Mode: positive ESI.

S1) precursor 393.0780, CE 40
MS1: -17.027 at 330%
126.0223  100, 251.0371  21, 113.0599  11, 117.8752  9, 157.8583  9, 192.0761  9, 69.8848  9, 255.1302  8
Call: No annotation. tR 8.6 min.

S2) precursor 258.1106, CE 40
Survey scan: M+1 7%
104.1073  100 "C5H14NO+", 258.1107  37 "C8H21NO6P+ (precursor)", 125.0002  28 "C2H6O4P+", 86.0967  18 "C5H12N+", 184.0741  11 "C5H15NO4P+ loss of C3H6O2", 60.0811  6 "C3H10N+"
Call: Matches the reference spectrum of Glycero-3-phosphocholine. Formula C8H20NO6P, ion [M+H]+, structure C[N+](C)(C)CCOP(=O)([O-])OCC(O)CO. Isomers are not excluded. tR 8.8 min.

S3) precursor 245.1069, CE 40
184.0908  100 "C8H14N3S+ loss of CH3NO2", 113.1076  19 "C6H13N2+", 204.0567  18, 125.0171  15 "C5H5N2S+", 245.1079  14 "C9H17N4O2S+ (precursor)", 228.0807  11 "C9H14N3O2S+ loss of NH3", 125.1077  11 "C7H13N2+", 58.0654  8 "C3H8N+", 60.0812  7 "C3H10N+", 142.0202  6, 59.0733  5, 203.0543  5, 186.0700  5 "C7H12N3OS+ loss of C2H5NO", 98.0062  4
Call: Ion formula C9H17N4O2S+; adduct and structure open. Estimated probability 0.95. tR 8.9 min.

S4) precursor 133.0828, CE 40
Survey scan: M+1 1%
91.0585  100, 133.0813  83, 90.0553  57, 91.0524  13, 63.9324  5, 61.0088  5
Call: Unassigned. tR 8.9 min.

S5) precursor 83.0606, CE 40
83.0606  100 "C4H7N2+ (precursor)", 56.0498  21 "C3H6N+ loss of HCN", 55.0545  10
Call: C4H7N2+; most likely C4H6N2 as [M+H]+. No structure assigned. Estimated probability 0.93. tR 8.8 min.
Candidates for C4H6N2 [M+H]+, with the chance of each: Fomepizole, Cc1cn[nH]c1: 0.09; 4-methylimidazole, Cc1cnc[nH]1: 0.05; N-methylpyrazole, Cn1cccn1: 0.04; 5-methyl-1H-pyrazole, Cc1ccn[nH]1: 0.03; 1-Methylimidazole, Cn1ccnc1: 0.03; other: 0.76

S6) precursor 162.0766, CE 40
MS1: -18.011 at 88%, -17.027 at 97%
97.0288  100 "C5H5O2+ loss of CH7NO2", 144.0661  93 "C6H10NO3+ loss of H2O", 162.0771  79 "C6H12NO4+ (precursor)", 85.0287  45 "C4H5O2+ loss of C2H7NO2", 98.0604  42 "C5H8NO+ loss of CH2O2 + H2O", 84.0447  36 "C4H6NO+ loss of C2H6O3", 69.0339  29 "C4H5O+ loss of C2H7NO3", 72.0446  29 "C3H6NO+ loss of C3H6O3", 127.0391  28 "C6H7O3+ loss of H2O + NH3", 103.0394  28 "C4H7O3+ loss of C2H5NO", 115.0397  26 "C5H7O3+ loss of CH5NO", 96.0446  26 "C5H6NO+ loss of CH6O3", 60.0448  21 "C2H6NO+", 116.0708  19 "C5H10NO2+ loss of CH2O2"
Call: Ion formula C6H12NO4+; adduct and structure open. Estimated probability 1.00. tR 8.7 min.

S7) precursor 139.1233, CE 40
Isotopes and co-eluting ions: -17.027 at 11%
139.1233  100 "C8H15N2+ (precursor)", 111.0919  11 "C6H11N2+ loss of C2H4", 98.0967  8 "C6H12N+ loss of C2H3N", 70.0652  3 "C4H8N+ loss of C4H7N", 84.0810  1 "C5H10N+ loss of C3H5N", 124.1000  1, 110.0843  1
Call: Ion formula C8H15N2+; adduct and structure open. Estimated probability 1.00. tR 8.6 min.

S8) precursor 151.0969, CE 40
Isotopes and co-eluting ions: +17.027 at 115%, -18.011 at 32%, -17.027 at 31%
89.0600  100 "C4H9O2+ loss of C2H6O2", 93.0703  7, 107.0858  5, 95.0860  5, 109.0656  5, 81.0702  4, 123.0809  4, 133.1013  4, 109.1017  3
Call: C6H15O4+; most likely C6H14O4 as [M+H]+. No structure assigned. Class: Organooxygen compounds. Estimated probability 0.99. tR 8.8 min.
Candidates for C6H14O4 [M+H]+, with the chance of each: Triethylene glycol, OCCOCCOCCO: 0.51; other: 0.49

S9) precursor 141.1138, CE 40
112.0872  100 "C5H10N3+ loss of CH3N", 141.1139  78 "C6H13N4+ (precursor)", 85.0763  50 "C4H9N2+ loss of C2H4N2", 117.9705  16, 58.0657  16 "C3H8N+ loss of C3H5N3", 98.0717  14 "C4H8N3+ loss of C2H5N", 71.0605  8 "C3H7N2+ loss of C3H6N2", 75.9002  8, 109.1049  7
Call: [M+H]+, C6H12N4, C1N2CN3CN1CN(C2)C3, Methenamine [level 2]. tR 8.6 min.

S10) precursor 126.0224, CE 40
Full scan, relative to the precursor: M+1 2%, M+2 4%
126.0223  100 "C2H8NO3S+ (precursor)", 108.0117  48 "C2H6NO2S+ loss of H2O", 117.0260  6, 61.0702  5
Call: Ion formula C2H8NO3S+; adduct and structure open. Possibly formed in the source. Estimated probability 1.00. tR 8.7 min.

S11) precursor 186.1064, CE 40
186.1065  100 "C8H16N3S+ (precursor)", 127.0328  79 "C5H7N2S+ loss of C3H9N", 60.0811  15 "C3H10N+", 100.0219  4 "C4H6NS+ loss of C4H10N2", 69.0575  4, 68.0499  3
Call: Ion formula C8H16N3S+; adduct and structure open. Possibly formed in the source. Estimated probability 1.00. tR 8.6 min.

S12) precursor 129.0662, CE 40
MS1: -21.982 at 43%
83.0606  100 "C4H7N2+ loss of CH2O2", 129.0661  42 "C5H9N2O2+ (precursor)", 84.0447  5 "C4H6NO+ loss of CH3NO"
Call: Ion formula C5H9N2O2+; adduct and structure open. Estimated probability 0.99. tR 8.8 min.

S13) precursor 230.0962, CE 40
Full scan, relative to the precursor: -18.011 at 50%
127.0328  100 "C5H7N2S+", 186.1064  45 "C8H16N3S+ loss of CO2", 230.0965  31 "C9H16N3O2S+ (precursor)", 60.0812  18 "C3H10N+ protonated trimethylamine", 70.0653  17, 71.0687  10, 69.0575  8, 100.0216  7 "C4H6NS+", 68.0498  5 "C4H6N+"
Call: Putatively Ergothioneine (C9H15N3O2S, [M+H]+): C[N+](C)(C)C(Cc1c[nH]c(=S)[nH]1)C(=O)[O-]. tR 8.6 min.

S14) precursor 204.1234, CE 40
85.0287  100 "C4H5O2+", 84.0810  34 "C5H10N+", 144.0660  32 "C6H10NO3+ loss of C3H8O", 85.0844  25, 98.0603  20 "C5H8NO+", 131.0901  14, 204.1237  13 "C9H18NO4+ (precursor)", 149.0238  13, 187.1082  12, 97.0286  11 "C5H5O2+", 55.0548  11 "C4H7+", 101.0173  11, 138.0543  11, 60.0811  11 "C3H10N+"
Call: Ion formula C9H18NO4+; adduct and structure open. Estimated probability 0.99. tR 8.6 min.

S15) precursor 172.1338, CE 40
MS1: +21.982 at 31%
109.1016  100 "C8H13+ loss of CH5NO2", 67.0545  66 "C5H7+", 126.1114  46, 155.1072  18 "C9H15O2+ loss of NH3", 126.0923  13, 55.0546  13 "C4H7+", 81.0702  11 "C6H9+ loss of C3H9NO2", 119.0859  8 "C9H11+ loss of 2 H2O + NH3", 83.0859  8 "C6H11+ loss of C3H7NO2", 95.0858  7 "C7H11+ loss of C2H7NO2", 155.0901  7, 126.0554  6, 111.0447  6, 137.0966  6 "C9H13O+ loss of H2O + NH3"
Call: Ion formula C9H18NO2+; adduct and structure open. Estimated probability 1.00. tR 8.9 min.

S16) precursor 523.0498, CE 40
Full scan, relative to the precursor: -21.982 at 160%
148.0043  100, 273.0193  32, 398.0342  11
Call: No annotation. tR 8.7 min.

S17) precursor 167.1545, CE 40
167.1547  100 "C10H19N2+ (precursor)", 139.1233  5 "C8H15N2+ loss of C2H4", 122.0966  3 "C8H12N+ loss of C2H7N", 126.1279  2 "C8H16N+ loss of C2H3N", 138.1154  2, 107.0858  1 "C8H11+ loss of C2H8N2", 149.0233  1, 89.0597  1, 98.0966  1 "C6H12N+ loss of C4H7N", 126.0220  1, 70.0652  1 "C4H8N+ loss of C6H11N", 111.0920  1 "C6H11N2+ loss of C4H8", 81.0700  1 "C6H9+ loss of C4H10N2", 93.0699  1 "C7H9+ loss of C3H10N2"
Call: Ion formula C10H19N2+; adduct and structure open. Estimated probability 0.97. tR 8.9 min.

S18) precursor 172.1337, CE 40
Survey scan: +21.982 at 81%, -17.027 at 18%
109.1016  100 "C8H13+ loss of CH5NO2", 67.0545  70 "C5H7+", 126.1114  44, 155.1071  22 "C9H15O2+ loss of NH3", 126.0553  22, 98.0601  12, 81.0701  11 "C6H9+ loss of C3H9NO2", 111.0444  8, 83.0857  8 "C6H11+ loss of C3H7NO2", 95.0858  8 "C7H11+ loss of C2H7NO2", 55.0546  8 "C4H7+", 126.0917  8, 137.0963  7 "C9H13O+ loss of H2O + NH3", 155.0907  7
Call: Ion formula C9H18NO2+; adduct and structure open. Estimated probability 1.00. tR 8.7 min.

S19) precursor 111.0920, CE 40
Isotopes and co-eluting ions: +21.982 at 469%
111.0921  100 "C6H11N2+ (precursor)", 70.0654  20 "C4H8N+ loss of C2H3N", 83.0606  2 "C4H7N2+ loss of C2H4", 88.0045  2, 82.0527  1, 69.0703  1
Call: Ion formula C6H11N2+; adduct and structure open. Estimated probability 0.99. tR 8.7 min.

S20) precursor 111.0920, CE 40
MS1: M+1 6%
111.0920  100 "C6H11N2+ (precursor)", 70.0654  20 "C4H8N+ loss of C2H3N", 82.0528  2, 83.0607  2 "C4H7N2+ loss of C2H4", 70.0403  2, 88.0046  1, 55.0547  1 "C4H7+ loss of C2H4N2"
Call: Ion formula C6H11N2+; adduct and structure open. Estimated probability 1.00. tR 8.6 min.

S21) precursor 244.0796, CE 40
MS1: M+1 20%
203.0532  100 "C12H11OS+ loss of C2H3N", 141.0120  9, 185.0628  3
Call: Level 4: C14H14NOS+. tR 8.9 min.

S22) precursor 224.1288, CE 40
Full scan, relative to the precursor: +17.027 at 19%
224.1287  100 "C12H18NO3+ (precursor)", 93.0702  51 "C7H9+", 165.0551  37 "C9H9O3+ loss of C3H9N", 121.0651  21 "C8H9O+", 79.0545  15 "C6H7+", 91.0546  12 "C7H7+", 58.0655  9 "C3H8N+", 60.0811  6 "C3H10N+", 119.0493  5 "C8H7O+", 95.0493  3 "C6H7O+", 77.0388  3 "C6H5+", 150.0272  3, 126.0377  2, 200.9508  2
Call: Ion formula C12H18NO3+; adduct and structure open. Estimated probability 1.00. tR 8.7 min.
Candidates for C12H18NO3 [M]+, with the chance of each: tyrosine betaine, C[N+](C)(C)C(Cc1ccc(O)cc1)C(=O)O: 0.10; C[N+](C)(C)CC(OC(=O)O)c1ccccc1 (in silico): 0.05; other: 0.85

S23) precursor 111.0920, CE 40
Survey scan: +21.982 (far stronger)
111.0920  100 "C6H11N2+ (precursor)", 70.0654  22 "C4H8N+ loss of C2H3N", 83.0606  2 "C4H7N2+ loss of C2H4", 82.0527  1, 70.0402  1, 55.0546  1
Call: Ion formula C6H11N2+; adduct and structure open. Estimated probability 1.00. tR 8.9 min.

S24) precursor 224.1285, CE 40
224.1286  100 "C12H18NO3+ (precursor)", 93.0702  52 "C7H9+", 165.0551  37 "C9H9O3+ loss of C3H9N", 121.0652  19 "C8H9O+", 79.0544  13 "C6H7+", 91.0544  13 "C7H7+", 58.0655  8 "C3H8N+", 119.0493  5 "C8H7O+", 60.0810  4 "C3H10N+", 150.0275  3, 95.0496  3 "C6H7O+", 77.0387  3 "C6H5+", 105.0447  2, 103.0544  2
Call: Ion formula C12H18NO3+; adduct and structure open. Estimated probability 1.00. tR 8.9 min.
Candidates for C12H18NO3 [M]+, with the chance of each: tyrosine betaine, C[N+](C)(C)C(Cc1ccc(O)cc1)C(=O)O: 0.10; C[N+](C)(C)CC(OC(=O)O)c1ccccc1 (in silico): 0.05; other: 0.85

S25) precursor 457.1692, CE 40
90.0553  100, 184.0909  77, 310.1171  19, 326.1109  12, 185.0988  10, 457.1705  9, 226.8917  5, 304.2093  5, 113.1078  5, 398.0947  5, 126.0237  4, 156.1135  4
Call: No confident match or formula. tR 8.8 min.

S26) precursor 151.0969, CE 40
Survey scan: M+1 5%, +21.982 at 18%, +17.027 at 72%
89.0599  100 "C4H9O2+ loss of C2H6O2", 93.0700  7, 81.0701  5, 151.0984  4 "C6H15O4+ (precursor)", 123.0339  3, 95.0851  3, 105.0700  3, 107.0850  3, 133.1019  3
Call: C6H15O4+; most likely C6H14O4 as [M+H]+. No structure assigned. Class: Organooxygen compounds. Estimated probability 0.99. tR 8.6 min.
Candidates for C6H14O4 [M+H]+, with the chance of each: Triethylene glycol, OCCOCCOCCO: 0.51; other: 0.49

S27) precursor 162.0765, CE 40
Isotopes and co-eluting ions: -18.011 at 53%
144.0659  100 "C6H10NO3+ loss of H2O", 162.0770  94 "C6H12NO4+ (precursor)", 97.0288  90 "C5H5O2+ loss of CH7NO2", 98.0604  46 "C5H8NO+ loss of CH2O2 + H2O", 84.0448  46 "C4H6NO+ loss of C2H6O3", 85.0286  46 "C4H5O2+ loss of C2H7NO2", 103.0393  33 "C4H7O3+ loss of C2H5NO", 72.0446  31 "C3H6NO+ loss of C3H6O3", 115.0395  30 "C5H7O3+ loss of CH5NO", 105.0342  28, 60.0448  27 "C2H6NO+", 96.0447  22 "C5H6NO+ loss of CH6O3", 102.0554  20 "C4H8NO2+ loss of C2H4O2", 126.0555  19 "C6H8NO2+ loss of 2 H2O"
Call: Ion formula C6H12NO4+; adduct and structure open. Estimated probability 1.00. tR 8.9 min.

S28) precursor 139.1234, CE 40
139.1234  100 "C8H15N2+ (precursor)", 98.0967  8 "C6H12N+ loss of C2H3N", 111.0920  8 "C6H11N2+ loss of C2H4", 70.0653  3 "C4H8N+ loss of C4H7N", 116.9722  1, 110.0843  1, 109.0763  1 "C6H9N2+ loss of C2H6", 81.0701  1 "C6H9+ loss of C2H6N2", 60.0224  1, 104.8617  1
Call: Ion formula C8H15N2+; adduct and structure open. Estimated probability 1.00. tR 8.8 min.

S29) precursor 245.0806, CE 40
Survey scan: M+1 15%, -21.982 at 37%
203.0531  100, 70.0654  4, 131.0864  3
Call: Not annotated. tR 8.6 min.

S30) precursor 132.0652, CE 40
90.0553  100 "C3H8NO2+ loss of C2H2O", 86.0603  9 "C4H8NO+ loss of CH2O2", 68.0498  3
Call: C5H10NO3+; most likely C5H9NO3 as [M+H]+. No structure assigned. Class: Carboxylic acids and derivatives. Estimated probability 0.99. tR 8.7 min.
Candidates for C5H9NO3 [M+H]+, with the chance of each: N-acetylalanine, CC(=O)NC(C)C(=O)O: 0.37; other: 0.63

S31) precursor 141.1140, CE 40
141.1141  100 "C6H13N4+ (precursor)", 112.0871  65 "C5H10N3+ loss of CH3N", 85.0763  43 "C4H9N2+ loss of C2H4N2", 98.0717  28 "C4H8N3+ loss of C2H5N", 117.9701  25, 58.0655  14 "C3H8N+ loss of C3H5N3", 71.0604  8 "C3H7N2+ loss of C3H6N2"
Call: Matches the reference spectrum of Methenamine. Formula C6H12N4, ion [M+H]+, structure C1N2CN3CN1CN(C2)C3. tR 8.8 min.

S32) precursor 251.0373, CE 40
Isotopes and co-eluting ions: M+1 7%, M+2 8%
126.0224  100 "C2H8NO3S+", 128.0179  83, 98.9845  15, 108.0117  9 "C2H6NO2S+", 110.0075  8, 197.1178  5, 141.0553  3
Call: Ion formula C4H15N2O6S2+; adduct and structure open. Estimated probability 0.99. tR 8.7 min.

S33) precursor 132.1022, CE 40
86.0603  100 "C4H8NO+ loss of C2H6O", 90.0553  88 "C3H8NO2+ loss of C3H6", 68.0497  27 "C4H6N+ loss of C2H8O2", 87.0553  4
Call: C6H14NO2+; most likely C6H13NO2 as [M+H]+. No structure assigned. Estimated probability 0.91. tR 8.7 min.

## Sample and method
Instrument: Thermo Q Exactive HF-X Orbitrap
Preparation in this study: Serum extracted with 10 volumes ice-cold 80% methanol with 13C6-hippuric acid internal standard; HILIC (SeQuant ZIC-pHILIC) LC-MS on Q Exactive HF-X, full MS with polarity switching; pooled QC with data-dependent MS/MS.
This injection: method: positive ion data-dependent MS/MS; run type: pooled QC; chromatography: HILIC; SeQuant ZIC- pHILIC (150 x 2.1mm,5um); material: Blood (serum)
Project: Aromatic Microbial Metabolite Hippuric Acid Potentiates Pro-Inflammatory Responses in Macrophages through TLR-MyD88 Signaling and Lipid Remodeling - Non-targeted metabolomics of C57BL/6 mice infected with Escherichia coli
